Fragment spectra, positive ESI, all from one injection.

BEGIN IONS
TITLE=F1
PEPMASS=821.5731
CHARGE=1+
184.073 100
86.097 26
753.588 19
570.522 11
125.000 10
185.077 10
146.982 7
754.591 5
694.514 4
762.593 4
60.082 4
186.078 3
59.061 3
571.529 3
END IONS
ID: No confident match or formula. Retention 8.5 min.

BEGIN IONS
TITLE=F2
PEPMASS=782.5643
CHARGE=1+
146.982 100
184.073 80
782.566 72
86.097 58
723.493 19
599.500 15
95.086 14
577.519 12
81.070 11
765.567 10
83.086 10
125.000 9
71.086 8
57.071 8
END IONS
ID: The ion is C42H82NNaO8P+. Class: Glycerophospholipids. Retention 8.6 min.
Peak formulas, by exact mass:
57.071 C4H9+
71.086 C5H11+
81.070 C6H9+
83.086 C6H11+
86.097 C5H12N+
95.086 C7H11+
146.982 C2H5NaO4P+
723.493 C39H73NaO8P+
782.566 C42H82NNaO8P+ precursor

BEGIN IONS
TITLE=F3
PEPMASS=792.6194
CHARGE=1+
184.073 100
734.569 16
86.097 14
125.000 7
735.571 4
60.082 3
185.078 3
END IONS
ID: Unknown. Retention 8.6 min.

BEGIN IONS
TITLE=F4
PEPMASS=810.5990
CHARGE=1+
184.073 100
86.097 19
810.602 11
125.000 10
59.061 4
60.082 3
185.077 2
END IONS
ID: Level 3: PC 38:4 | C46H84NO8P | [M+H]+. Retention 8.6 min.
Peak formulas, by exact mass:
86.097 C5H12N+
125.000 C2H6O4P+
810.602 C46H85NO8P+ precursor

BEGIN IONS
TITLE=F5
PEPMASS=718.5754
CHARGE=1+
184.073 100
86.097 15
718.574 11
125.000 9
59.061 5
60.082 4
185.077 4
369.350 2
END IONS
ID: ether phosphatidylcholine; PC O-32:1; C40H80NO7P; [M+H]+. Sum composition; the individual chains are not resolved. Retention 8.6 min.
Peak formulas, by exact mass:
86.097 C5H12N+
125.000 C2H6O4P+
718.574 C40H81NO7P+ precursor

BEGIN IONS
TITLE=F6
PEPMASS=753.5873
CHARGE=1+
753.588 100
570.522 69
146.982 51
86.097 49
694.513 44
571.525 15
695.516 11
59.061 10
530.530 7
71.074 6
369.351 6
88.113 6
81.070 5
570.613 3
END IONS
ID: [M+Na]+ of SM 36:1;O2, C41H83N2O6P. Retention 8.6 min.
Peak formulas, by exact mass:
59.061 C2H7N2+
81.070 C6H9+
86.097 C5H12N+
88.113 C5H14N+
694.513 C38H74NNaO6P+
753.588 C41H83N2NaO6P+ precursor

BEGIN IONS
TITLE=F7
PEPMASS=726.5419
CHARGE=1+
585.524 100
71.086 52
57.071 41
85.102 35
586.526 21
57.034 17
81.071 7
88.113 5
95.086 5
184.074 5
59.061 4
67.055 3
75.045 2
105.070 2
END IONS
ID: The ion is C41H77NO7P+. Class: Glycerophospholipids. Retention 8.6 min.
Peak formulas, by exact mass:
57.034 C3H5O+
57.071 C4H9+
71.086 C5H11+
81.071 C6H9+
85.102 C6H13+
88.113 C5H14N+
95.086 C7H11+
585.524 C39H69O3+

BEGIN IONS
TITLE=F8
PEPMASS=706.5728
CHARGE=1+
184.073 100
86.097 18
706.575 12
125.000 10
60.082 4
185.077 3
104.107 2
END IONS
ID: Lipid: PC O-31:0 (C39H80NO7P, [M+H]+). Retention 8.7 min.
Peak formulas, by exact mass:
86.097 C5H12N+
125.000 C2H6O4P+
706.575 C39H81NO7P+ precursor

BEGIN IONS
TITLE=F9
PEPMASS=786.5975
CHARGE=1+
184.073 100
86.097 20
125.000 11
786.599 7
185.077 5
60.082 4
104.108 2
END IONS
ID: Fragments are those of a phosphatidylcholine. Mass fits PC 36:2, C44H84NO8P, as [M+H]+. Only the total of carbons and double bonds is known. Retention 8.7 min.
Peak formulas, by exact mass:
86.097 C5H12N+
125.000 C2H6O4P+
786.599 C44H85NO8P+ precursor

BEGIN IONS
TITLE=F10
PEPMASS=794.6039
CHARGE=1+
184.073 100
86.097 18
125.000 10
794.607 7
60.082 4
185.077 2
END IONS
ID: [M+H]+ of PC O-38:5, C46H84NO7P (rule-based lipid annotation). Retention 8.7 min.
Peak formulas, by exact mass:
60.082 C3H10N+
86.097 C5H12N+
125.000 C2H6O4P+
794.607 C46H85NO7P+ precursor

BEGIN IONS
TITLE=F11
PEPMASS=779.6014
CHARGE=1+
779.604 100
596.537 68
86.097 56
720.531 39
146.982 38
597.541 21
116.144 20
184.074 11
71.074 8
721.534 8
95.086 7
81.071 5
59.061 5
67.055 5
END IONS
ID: Likely formula C43H85N2O6P ([M+Na]+, ion C43H85N2NaO6P+). Class: Sphingolipids. Retention 8.8 min.
Peak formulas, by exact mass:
59.061 C2H7N2+
67.055 C5H7+
81.071 C6H9+
86.097 C5H12N+
95.086 C7H11+
116.144 C7H18N+
720.531 C40H76NNaO6P+
779.604 C43H85N2NaO6P+ precursor

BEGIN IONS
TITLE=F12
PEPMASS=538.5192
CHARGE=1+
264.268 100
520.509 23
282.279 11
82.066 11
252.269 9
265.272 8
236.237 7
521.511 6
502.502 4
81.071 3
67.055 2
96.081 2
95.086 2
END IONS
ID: Fragments are those of a ceramide. Mass fits Cer 18:1;O2/16:0, C34H67NO3, as [M+H]+. Retention 8.8 min.
Peak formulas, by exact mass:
82.066 C5H8N+
236.237 C16H30N+
252.269 C17H34N+
264.268 C18H34N+
282.279 C18H36NO+
520.509 C34H66NO2+

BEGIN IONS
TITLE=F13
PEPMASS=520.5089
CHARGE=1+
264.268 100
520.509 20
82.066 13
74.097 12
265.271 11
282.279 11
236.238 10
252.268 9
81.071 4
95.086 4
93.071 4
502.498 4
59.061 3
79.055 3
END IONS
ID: The ion is C34H66NO2+. Class: Sphingolipids. Retention 8.9 min.
Peak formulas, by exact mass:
74.097 C4H12N+
81.071 C6H9+
82.066 C5H8N+
236.238 C16H30N+
252.268 C17H34N+
264.268 C18H34N+
282.279 C18H36NO+
520.509 C34H66NO2+ precursor

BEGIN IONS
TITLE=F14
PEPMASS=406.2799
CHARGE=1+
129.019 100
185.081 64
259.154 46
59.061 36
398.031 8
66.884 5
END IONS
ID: Likely formula C20H36O7 ([M+NH4]+, ion C20H40NO7+). Class: Carboxylic acids and derivatives. Retention 8.9 min.
Chance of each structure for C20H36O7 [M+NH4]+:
CCCCCCOC(=O)C(O)(CC(=O)OCCCC)CC(=O)OCCCC 0.28
CCCCCCOC(=O)CC(O)(CC(=O)OCCCC)C(=O)OCCCC (in silico) 0.15
tributyl 2-ethoxypropane-1,2,3-tricarboxylate, CCCCOC(=O)CC(CC(=O)OCCCC)(OCC)C(=O)OCCCC 0.04
none of these 0.53
Peak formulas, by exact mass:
129.019 C5H5O4+
185.081 C9H13O4+
259.154 C13H23O5+

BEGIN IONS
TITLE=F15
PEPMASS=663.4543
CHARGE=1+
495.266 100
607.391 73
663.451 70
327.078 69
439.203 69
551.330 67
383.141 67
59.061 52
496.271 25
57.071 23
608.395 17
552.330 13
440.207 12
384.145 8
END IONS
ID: C42H63O4P, [M+H]+: Tris(2,4-di-tert-butylphenyl)phosphate or an isomer (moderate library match). CC(C)(C)c1ccc(OP(=O)(Oc2ccc(C(C)(C)C)cc2C(C)(C)C)Oc2ccc(C(C)(C)C)cc2C(C)(C)C)c(C(C)(C)C)c1. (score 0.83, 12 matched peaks). Retention 9.0 min.
Peak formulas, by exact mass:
327.078 C18H16O4P+
383.141 C22H24O4P+
439.203 C26H32O4P+
495.266 C30H40O4P+
551.330 C34H48O4P+
607.391 C38H56O4P+
663.451 C42H64O4P+ precursor

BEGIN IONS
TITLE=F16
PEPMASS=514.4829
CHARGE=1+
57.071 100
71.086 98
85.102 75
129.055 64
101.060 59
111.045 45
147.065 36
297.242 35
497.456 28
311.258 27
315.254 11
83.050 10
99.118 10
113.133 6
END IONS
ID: Likely formula C31H60O4 ([M+NH4]+, ion C31H64NO4+). Class: Fatty Acyls. Retention 9.1 min.
Chance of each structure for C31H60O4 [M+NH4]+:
1-O-dodecyl 6-O-tridecyl hexanedioate, CCCCCCCCCCCCCOC(=O)CCCCC(=O)OCCCCCCCCCCCC 0.11
CC(C)CCCCCCCCCCOC(=O)CCCCC(=O)OCCCCCCCCCC(C)C (in silico) 0.04
none of these 0.85
Peak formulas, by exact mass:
57.071 C4H9+
71.086 C5H11+
83.050 C5H7O+
85.102 C6H13+
99.118 C7H15+
101.060 C5H9O2+
111.045 C6H7O2+
113.133 C8H17+
129.055 C6H9O3+
147.065 C6H11O4+
315.254 C18H35O4+
497.456 C31H61O4+

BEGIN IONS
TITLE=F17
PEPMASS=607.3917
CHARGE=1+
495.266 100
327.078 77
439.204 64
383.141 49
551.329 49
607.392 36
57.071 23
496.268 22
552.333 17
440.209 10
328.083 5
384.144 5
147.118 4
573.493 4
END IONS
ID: Likely formula C38H55O4P ([M+H]+, ion C38H56O4P+). Retention 9.1 min.
Chance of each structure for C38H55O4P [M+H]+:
CC(C)(C)c1ccc(OP(=O)(Oc2ccc(C(C)(C)C)cc2C(C)(C)C)Oc2ccc(C(C)(C)C)cc2C(C)(C)C)cc1 (in silico) 0.15
(2-tert-butylphenyl) bis(2,4-ditert-butylphenyl) phosphate, CC(C)(C)c1ccc(OP(=O)(Oc2ccccc2C(C)(C)C)Oc2ccc(C(C)(C)C)cc2C(C)(C)C)c(C(C)(C)C)c1 0.14
none of these 0.71
Peak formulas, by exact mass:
57.071 C4H9+
327.078 C18H16O4P+
383.141 C22H24O4P+
439.204 C26H32O4P+
495.266 C30H40O4P+
551.329 C34H48O4P+
607.392 C38H56O4P+ precursor

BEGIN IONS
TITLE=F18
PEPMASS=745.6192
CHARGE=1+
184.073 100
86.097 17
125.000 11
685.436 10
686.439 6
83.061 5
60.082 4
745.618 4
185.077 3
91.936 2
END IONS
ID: sphingomyelin; SM 37:1;O2; C42H85N2O6P; [M+H]+. Only the total of carbons and double bonds is known. Retention 9.2 min.
Peak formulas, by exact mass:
60.082 C3H10N+
83.061 C4H7N2+
86.097 C5H12N+
125.000 C2H6O4P+
745.618 C42H86N2O6P+ precursor

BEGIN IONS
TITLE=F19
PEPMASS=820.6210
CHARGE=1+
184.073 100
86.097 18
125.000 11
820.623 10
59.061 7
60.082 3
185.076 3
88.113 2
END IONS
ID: [M+H]+ of PC O-40:6, C48H86NO7P (rule-based lipid annotation). Only the total of carbons and double bonds is known. Retention 9.3 min.
Peak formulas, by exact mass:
86.097 C5H12N+
125.000 C2H6O4P+
820.623 C48H87NO7P+ precursor

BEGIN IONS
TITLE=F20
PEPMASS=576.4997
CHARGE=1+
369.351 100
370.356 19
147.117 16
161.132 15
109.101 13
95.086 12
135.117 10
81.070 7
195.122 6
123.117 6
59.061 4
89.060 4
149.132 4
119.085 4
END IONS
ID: Likely formula C36H62O4 ([M+NH4]+, ion C36H66NO4+). Class: Steroids and steroid derivatives. Retention 9.4 min.
Chance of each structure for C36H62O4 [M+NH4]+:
CC(C)CCCC(C)C1CCC2C3CC=C4CC(OC(=O)OCCCCCCCCO)CCC4(C)C3CCC12C 0.06
CC(C)CCCC(C)C1CCC2C3CC=C4CC(OCCCC(=O)OC(C)(C)CCO)CCC4(C)C3CCC12C 0.03
CCCCOCCOCCC(=O)OC1CCC2(C)C(=CCC3C2CCC2(C)C(C(C)CCCC(C)C)CCC32)C1 (in silico) 0.03
none of these 0.88
Peak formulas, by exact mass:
81.070 C6H9+
95.086 C7H11+
109.101 C8H13+
123.117 C9H15+
135.117 C10H15+
147.117 C11H15+
161.132 C12H17+
369.351 C27H45+

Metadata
Species: Homo sapiens
Material: plasma
Extract: chloroform/methanol (2:1)
Dataset: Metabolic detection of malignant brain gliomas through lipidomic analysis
Tags: Malignant brain gliomas, Lipidomics
